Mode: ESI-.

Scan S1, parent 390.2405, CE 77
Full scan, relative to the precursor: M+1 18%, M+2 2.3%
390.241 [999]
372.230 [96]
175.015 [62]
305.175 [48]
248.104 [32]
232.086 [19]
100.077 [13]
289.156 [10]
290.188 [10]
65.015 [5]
Ion C21H32N3O4-, likely [M-H]- of C21H33N3O4; structure open. (p = 0.91). Observed at 0.7 min.
Chance of each structure for C21H33N3O4 [M-H]-: CC(C)(C)C(=O)Nc1cc(NC(=O)C(C)(C)C)c(O)c(NC(=O)C(C)(C)C)c1 (in silico): 14%; CC(C)(C)NC(=O)c1cc(NC(=O)C(C)(C)C)c(O)c(NC(=O)C(C)(C)C)c1: 6%; CC(C)(C)NC(=O)c1cc(NC(=O)C(C)(C)C)cc(NC(=O)C(C)(C)C)c1O: 3%; something else: 77%
Fragment ions: m/z 65.015 C3HN2-; m/z 100.077 C5H10NO-; m/z 232.086 C12H12N2O3-•; m/z 248.104 C12H14N3O3-; m/z 289.156 C16H21N2O3-; m/z 290.188 C16H24N3O2-; m/z 305.175 C16H23N3O3-•; m/z 372.230 C21H30N3O3- (H2O lost); m/z 390.241 C21H32N3O4- precursor

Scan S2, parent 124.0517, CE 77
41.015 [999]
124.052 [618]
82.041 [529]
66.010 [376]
Ion C5H6N3O-, likely [M-H]- of C5H7N3O; structure open. (p = 0.98). Observed at 0.7 min.
Fragment ions: m/z 82.041 C3H4N3- (C2H2O lost); m/z 124.052 C5H6N3O- precursor

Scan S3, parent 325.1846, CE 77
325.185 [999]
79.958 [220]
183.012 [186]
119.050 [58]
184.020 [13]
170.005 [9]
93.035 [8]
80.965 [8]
Ion C18H29O3S-, likely [M-H]- of C18H30O3S; structure open. Class: Benzene and substituted derivatives. (p = 0.99). Observed at 0.7 min.
Chance of each structure for C18H30O3S [M-H]-: 4-dodecan-3-ylbenzenesulfonic acid, CCCCCCCCCC(CC)c1ccc(S(=O)(=O)O)cc1: 14%; 2-dodecan-3-ylbenzenesulfonic acid, CCCCCCCCCC(CC)c1ccccc1S(=O)(=O)O: 5%; 4-dodecan-2-ylbenzenesulfonic acid, CCCCCCCCCCC(C)c1ccc(S(=O)(=O)O)cc1: 5%; something else: 76%
Fragment ions: m/z 119.050 C8H7O-; m/z 183.012 C8H7O3S-; m/z 325.185 C18H29O3S- precursor

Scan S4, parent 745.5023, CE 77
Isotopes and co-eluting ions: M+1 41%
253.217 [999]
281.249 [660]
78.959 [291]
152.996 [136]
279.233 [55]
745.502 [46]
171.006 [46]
Lipid: PG 16:1_18:1 (C40H75O10P, [M-H]-). Observed at 0.8 min.
Fragment ions: m/z 78.959 O3P-; m/z 152.996 C3H6O5P-; m/z 171.006 C3H8O6P-; m/z 253.217 C16H29O2-; m/z 279.233 C18H31O2-; m/z 281.249 C18H33O2-; m/z 745.502 C40H74O10P- precursor

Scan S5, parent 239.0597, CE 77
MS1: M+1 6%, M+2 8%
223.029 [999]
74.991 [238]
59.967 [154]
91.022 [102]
Formula only (level 4): C8H16O6S, [M-H]-. Observed at 0.7 min.
Fragment ions: m/z 74.991 C2H3OS-; m/z 91.022 C3H7OS-; m/z 223.029 C7H11O6S- (CH4 lost)

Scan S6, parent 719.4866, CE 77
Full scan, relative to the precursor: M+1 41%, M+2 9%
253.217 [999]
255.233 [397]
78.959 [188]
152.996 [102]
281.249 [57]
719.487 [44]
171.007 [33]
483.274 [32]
[M-H]- of PG 16:0_16:1, C38H73O10P (rule-based lipid annotation). Observed at 0.8 min.
Fragment ions: m/z 78.959 O3P-; m/z 152.996 C3H6O5P-; m/z 253.217 C16H29O2-; m/z 255.233 C16H31O2-; m/z 281.249 C18H33O2-; m/z 719.487 C38H72O10P- precursor

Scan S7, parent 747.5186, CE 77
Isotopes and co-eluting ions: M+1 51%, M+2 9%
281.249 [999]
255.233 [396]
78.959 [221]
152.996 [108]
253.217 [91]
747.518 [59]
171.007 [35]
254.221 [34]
[M-H]- of PG 16:0_18:1, C40H77O10P (rule-based lipid annotation). Chain lengths come from the fragments; sn-positions and double-bond positions are open. Observed at 0.8 min.
Fragment ions: m/z 78.959 O3P-; m/z 152.996 C3H6O5P-; m/z 253.217 C16H29O2-; m/z 255.233 C16H31O2-; m/z 281.249 C18H33O2-; m/z 747.518 C40H76O10P- precursor

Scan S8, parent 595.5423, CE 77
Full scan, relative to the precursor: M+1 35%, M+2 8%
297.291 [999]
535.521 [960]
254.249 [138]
Composition C36H71N2O4-; not identified further. (p = 1.00). Observed at 0.7 min.
Fragment ions: m/z 254.249 C16H32NO-; m/z 297.291 C18H37N2O-; m/z 535.521 C34H67N2O2- (C2H4O2 lost)

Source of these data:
Species: Escherichia coli
Acquired on: Thermo Orbitrap Exploris 240
Sample metadata: time: 0 h; strain: clinical isolate; dose: 4x MIC; material: bacterial cell pellet
Study: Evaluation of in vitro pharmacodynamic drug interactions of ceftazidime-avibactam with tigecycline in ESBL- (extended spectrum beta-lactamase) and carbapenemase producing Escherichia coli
